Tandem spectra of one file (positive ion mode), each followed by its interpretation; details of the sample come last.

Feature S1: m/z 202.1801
55.054; 3
61.040; 5
67.054; 3
69.070; 6 = C5H9+
81.070; 8 = C6H9+
83.085; 5 = C6H11+
93.070; 3
95.085; 6 = C7H11+
97.065; 3
97.101; 4
101.060; 4
105.070; 3
107.085; 3
111.044; 4
114.128; 20 = C7H16N+ (loss of C4H8O2)
119.085; 3
121.101; 6 = C9H13+ (loss of C2H11NO2)
129.055; 4
139.112; 7 = C9H15O+ (loss of C2H9NO)
140.107; 6 = C8H14NO+ (loss of C3H10O)
142.159; 100 = C9H20N+ (loss of C2H4O2)
143.085; 3
143.162; 5
156.175; 5 = C10H22N+ (loss of CH2O2)
157.101; 3
157.133; 4
183.149; 7
202.180; 20 = C11H24NO2+ (precursor)
Interpretation: Ion C11H24NO2+, likely [M+H]+ of C11H23NO2; structure open. tR 4.0 min.

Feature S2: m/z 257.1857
56.050; 5 = C3H6N+
58.065; 11 = C3H8N+
67.054; 5 = C5H7+
69.070; 3
81.070; 12 = C6H9+
83.085; 5 = C6H11+
84.081; 3
88.076; 20 = C4H10NO+
95.085; 10 = C7H11+
98.060; 10 = C5H8NO+
109.101; 3
116.070; 27 = C5H10NO2+
119.085; 3
123.117; 11 = C9H15+
133.101; 3
149.132; 3
161.132; 4 = C12H17+ (loss of CH8N2O3)
167.085; 11
168.089; 3
178.159; 3
196.169; 100 = C12H22NO+ (loss of CH3NO2)
197.173; 8
214.180; 71 = C12H24NO2+ (loss of HNCO)
215.183; 5
222.148; 4 = C13H20NO2+ (loss of H2O + NH3)
238.216; 3
239.175; 17 = C13H23N2O2+ (loss of H2O)
240.158; 3
Interpretation: Ion C13H25N2O3+, likely [M+H]+ of C13H24N2O3; structure open. tR 4.1 min.

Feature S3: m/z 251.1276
55.018; 6 = C3H3O+
67.054; 12 = C5H7+
81.070; 16 = C6H9+
83.049; 8 = C5H7O+
93.070; 8 = C7H9+
95.085; 21 = C7H11+
99.044; 12 = C5H7O2+
105.070; 7 = C8H9+
107.085; 6 = C8H11+
109.101; 20 = C8H13+
121.065; 7 = C8H9O+
123.117; 6 = C9H15+
131.085; 12 = C10H11+
145.065; 10 = C10H9O+
145.101; 22 = C11H13+
159.080; 17 = C11H11O+ (loss of C3H8O3)
159.117; 9 = C12H15+ (loss of C2H4O4)
169.101; 11 = C13H13+ (loss of CH6O4)
171.080; 6 = C12H11O+ (loss of C2H8O3)
173.096; 100 = C12H13O+ (loss of C2H6O3)
174.099; 8
187.112; 50 = C13H15O+ (loss of CH2O2 + H2O)
191.106; 16 = C12H15O2+ (loss of C2H4O2)
197.096; 8 = C14H13O+ (loss of 3 H2O)
205.122; 14 = C13H17O2+ (loss of CH2O2)
215.106; 68 = C14H15O2+ (loss of 2 H2O)
233.117; 47 = C14H17O3+ (loss of H2O)
251.127; 14 = C14H19O4+ (precursor)
Interpretation: Ion formula C14H19O4+; adduct and structure open. tR 4.1 min.

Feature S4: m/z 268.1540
67.054; 12 = C5H7+
81.070; 23 = C6H9+
83.049; 9 = C5H7O+
85.065; 8 = C5H9O+
93.070; 14 = C7H9+
95.085; 27 = C7H11+
99.044; 11 = C5H7O2+
107.085; 12 = C8H11+
109.101; 18 = C8H13+
119.085; 9 = C9H11+
121.065; 8 = C8H9O+
121.101; 13 = C9H13+
123.080; 8 = C8H11O+
125.060; 9 = C7H9O2+
131.085; 10 = C10H11+
145.101; 17 = C11H13+
159.080; 14 = C11H11O+
159.117; 9 = C12H15+
169.101; 9 = C13H13+ (loss of CH9NO4)
173.096; 90 = C12H13O+ (loss of C2H9NO3)
187.112; 46 = C13H15O+ (loss of CH7NO3)
191.107; 16 = C12H15O2+ (loss of C2H7NO2)
205.122; 18 = C13H17O2+ (loss of CH5NO2)
215.107; 100 = C14H15O2+ (loss of 2 H2O + NH3)
216.110; 9
233.117; 88 = C14H17O3+ (loss of H2O + NH3)
251.127; 48 = C14H19O4+ (loss of NH3)
251.200; 24
Interpretation: Ion formula C14H22NO4+; adduct and structure open. tR 4.1 min.

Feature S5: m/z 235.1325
55.055; 8 = C4H7+
76.039; 36
79.054; 8 = C6H7+
81.070; 11 = C6H9+
91.054; 13 = C7H7+
93.070; 13 = C7H9+
95.049; 18 = C6H7O+
97.101; 14 = C7H13+
105.070; 15 = C8H9+
107.085; 11 = C8H11+
109.065; 8 = C7H9O+
119.085; 8 = C9H11+
121.065; 15 = C8H9O+
129.070; 8 = C10H9+
133.101; 9 = C10H13+
135.080; 10 = C9H11O+
147.117; 9 = C11H15+ (loss of C3H4O3)
157.101; 13 = C12H13+ (loss of C2H6O3)
161.073; 12
161.132; 10 = C12H17+ (loss of C2H2O3)
171.117; 29 = C13H15+ (loss of CH2O2 + H2O)
174.100; 7
175.112; 16 = C12H15O+ (loss of C2H4O2)
189.127; 51 = C13H17O+ (loss of CH2O2)
199.112; 16 = C14H15O+ (loss of 2 H2O)
207.137; 10 = C13H19O2+ (loss of CO)
217.122; 63 = C14H17O2+ (loss of H2O)
235.132; 100 = C14H19O3+ (precursor)
Interpretation: Ion formula C14H19O3+; adduct and structure open. tR 4.1 min.

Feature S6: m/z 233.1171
81.070; 4 = C6H9+
83.049; 17 = C5H7O+
88.076; 5
91.054; 6 = C7H7+
93.070; 5 = C7H9+
95.049; 5 = C6H7O+
105.070; 6 = C8H9+
106.086; 9
117.070; 4 = C9H9+
121.065; 4 = C8H9O+
131.085; 9 = C10H11+
137.060; 4 = C8H9O2+ (loss of C6H8O)
143.085; 9 = C11H11+ (loss of C3H6O3)
145.065; 7 = C10H9O+ (loss of C4H8O2)
145.101; 16 = C11H13+ (loss of C3H4O3)
155.085; 7 = C12H11+ (loss of C2H6O3)
159.080; 9 = C11H11O+ (loss of C3H6O2)
159.117; 7 = C12H15+ (loss of C2H2O3)
169.101; 10 = C13H13+ (loss of CH2O2 + H2O)
171.080; 5 = C12H11O+ (loss of C2H6O2)
173.096; 100 = C12H13O+ (loss of C2H4O2)
174.100; 7
187.112; 41 = C13H15O+ (loss of CH2O2)
192.138; 9
197.096; 7 = C14H13O+ (loss of 2 H2O)
205.122; 4 = C13H17O2+ (loss of CO)
215.107; 45 = C14H15O2+ (loss of H2O)
233.117; 50 = C14H17O3+ (precursor)
Interpretation: Ion formula C14H17O3+; adduct and structure open. Possibly an in-source product of S3. tR 4.1 min.

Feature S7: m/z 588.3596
70.065; 5
73.028; 3
81.070; 2
83.085; 6 = C6H11+
87.044; 9 = C4H7O2+
89.060; 34 = C4H9O2+
93.070; 3
95.085; 3
99.044; 4 = C5H7O2+
107.086; 2
111.080; 5 = C7H11O+
112.076; 3
123.080; 2
125.096; 2
131.070; 3
133.086; 20 = C6H13O3+
175.097; 3
177.112; 6 = C8H17O4+
183.101; 6 = C10H15O3+
201.112; 100 = C10H17O4+
202.115; 5
215.126; 4
227.127; 3
245.138; 19 = C12H21O5+
289.164; 14 = C14H25O6+
333.191; 7
377.216; 3
553.323; 9 = C26H49O12+ (loss of H2O + NH3)
Interpretation: Ion C26H54NO13+, likely [M+NH4]+ of C26H50O13; structure open. Likely class: Fatty Acyls. tR 4.1 min.
Possible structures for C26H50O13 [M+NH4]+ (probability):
  O=C(CCCCCCC(=O)OCCOCCOCCOCCOCCO)OCCOCCOCCOCCO (in silico), p=0.19
  none of these, p=0.81

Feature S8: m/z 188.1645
55.055; 9 = C4H7+
57.070; 27 = C4H9+
62.060; 100 = C2H8NO+
67.054; 7 = C5H7+
69.034; 4
69.070; 4
79.054; 3
81.070; 7 = C6H9+
83.085; 16 = C6H11+
93.070; 3
95.085; 2
97.101; 47 = C7H13+ (loss of C3H9NO2)
107.085; 11 = C8H11+ (loss of C2H11NO2)
109.101; 4 = C8H13+ (loss of C2H9NO2)
111.080; 2
123.117; 4
125.096; 55 = C8H13O+ (loss of C2H9NO)
127.112; 13 = C8H15O+ (loss of C2H7NO)
135.080; 4
135.117; 2
143.107; 3
145.101; 2
153.091; 4
170.117; 2
170.154; 4 = C10H20NO+ (loss of H2O)
171.101; 4
171.138; 15 = C10H19O2+ (loss of NH3)
188.165; 9 = C10H22NO2+ (precursor)
Interpretation: Ion formula C10H22NO2+; adduct and structure open. tR 4.1 min.

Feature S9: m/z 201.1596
55.054; 2 = C4H7+
61.040; 9
67.054; 2 = C5H7+
69.070; 2 = C5H9+
81.070; 6 = C6H9+
85.065; 1
93.070; 2 = C7H9+
95.085; 6 = C7H11+
97.065; 2 = C6H9O+
97.101; 2 = C7H13+
109.101; 2 = C8H13+ (loss of C2H8N2O2)
114.128; 36 = C7H16N+ (loss of C3H5NO2)
115.131; 1
119.085; 2 = C9H11+ (loss of CH10N2O2)
123.080; 2 = C8H11O+ (loss of C2H10N2O)
137.096; 2 = C9H13O+ (loss of CH8N2O)
139.112; 2 = C9H15O+ (loss of CH6N2O)
140.107; 10 = C8H14NO+ (loss of C2H7NO)
140.143; 2 = C9H18N+ (loss of CH3NO2)
142.159; 3 = C9H20N+ (loss of CHNO2)
147.117; 2
156.174; 2
157.133; 9 = C8H17N2O+ (loss of C2H4O)
158.118; 2 = C8H16NO2+ (loss of C2H5N)
182.154; 2
183.116; 2
183.149; 17 = C10H19N2O+ (loss of H2O)
201.160; 100 = C10H21N2O2+ (precursor)
Interpretation: Ion formula C10H21N2O2+; adduct and structure open. tR 4.1 min.

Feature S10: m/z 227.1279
55.054; 3 = C4H7+
67.054; 4 = C5H7+
69.070; 3 = C5H9+
71.049; 3 = C4H7O+
79.054; 6 = C6H7+
81.070; 9 = C6H9+
83.085; 6 = C6H11+
85.065; 3 = C5H9O+
93.070; 11 = C7H9+
95.085; 19 = C7H11+
97.065; 3 = C6H9O+
99.044; 3
107.049; 4 = C7H7O+
107.085; 12 = C8H11+
109.101; 4 = C8H13+
119.085; 6 = C9H11+
121.065; 3 = C8H9O+
121.101; 10 = C9H13+
125.060; 3 = C7H9O2+
133.101; 4 = C10H13+ (loss of C2H6O4)
135.117; 40 = C10H15+ (loss of C2H4O4)
145.101; 18 = C11H13+ (loss of CH6O4)
163.112; 71 = C11H15O+ (loss of CH2O2 + H2O)
164.115; 4
181.122; 16 = C11H17O2+ (loss of CH2O2)
209.115; 3
209.153; 3
227.128; 100 = C12H19O4+ (precursor)
Interpretation: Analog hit: Dodecanedioic acid | O=C(O)CCCCCCCCCCC(=O)O | [M+H]+ | delta -4.0313 | -H4. Formula C12H18O4, [M+H]+. Treat the relationship as a lead only. tR 4.1 min.

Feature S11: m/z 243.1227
55.054; 16 = C4H7+
67.054; 9 = C5H7+
69.034; 6 = C4H5O+
69.070; 7 = C5H9+
81.070; 11 = C6H9+
83.085; 23 = C6H11+
85.065; 6 = C5H9O+
93.070; 5 = C7H9+
95.085; 10 = C7H11+
97.101; 66 = C7H13+
101.060; 6 = C5H9O2+
107.085; 15 = C8H11+
109.101; 7 = C8H13+
125.096; 79 = C8H13O+
129.054; 4 = C6H9O3+
135.080; 7 = C9H11O+
143.107; 6 = C8H15O2+
153.091; 7 = C9H13O2+ (loss of C3H6O3)
171.102; 13 = C9H15O3+ (loss of C3H4O2)
182.154; 9
189.112; 100 = C9H17O4+ (loss of C3H2O)
190.115; 5
200.165; 6
200.201; 42
201.160; 24
207.138; 5
224.164; 8
227.127; 10
Interpretation: Ion formula C12H19O5+; adduct and structure open. tR 4.1 min.

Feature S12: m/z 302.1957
55.054; 2 = C4H7+
67.054; 2
69.070; 5
70.065; 2
81.070; 3
83.085; 3
86.096; 100 = C5H12N+
87.100; 3
93.070; 2
95.085; 2
97.101; 7
107.085; 3
116.070; 2
121.065; 3
125.096; 8 = C8H13O+
132.102; 23 = C6H14NO2+
135.080; 3
156.102; 2
170.117; 4 = C9H16NO2+
189.112; 5
201.127; 2
219.138; 4
237.148; 2
238.180; 39 = C14H24NO2+ (loss of CH2O2 + H2O)
239.183; 3
256.190; 42 = C14H26NO3+ (loss of CH2O2)
257.194; 4
284.186; 11 = C15H26NO4+ (loss of H2O)
Interpretation: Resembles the [M+H]+ spectrum of 3-hydroxypentanoyl leucine (CCC(O)CC(=O)NC(CC(C)C)C(=O)O, m/z 232.1543); the precursor differs by +C4H6O. Likely C15H27NO5, observed as [M+H]+. Treat the relationship as a lead only. tR 4.1 min.

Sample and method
Source given for the study: built environment
Instrument: Q Exactive
Material: metal surface swab
Method: C18 positive ESI Q Exactive Plus
Surface location: door_handle_lab
Setting: research building
Extract: 50% ethanol
Project: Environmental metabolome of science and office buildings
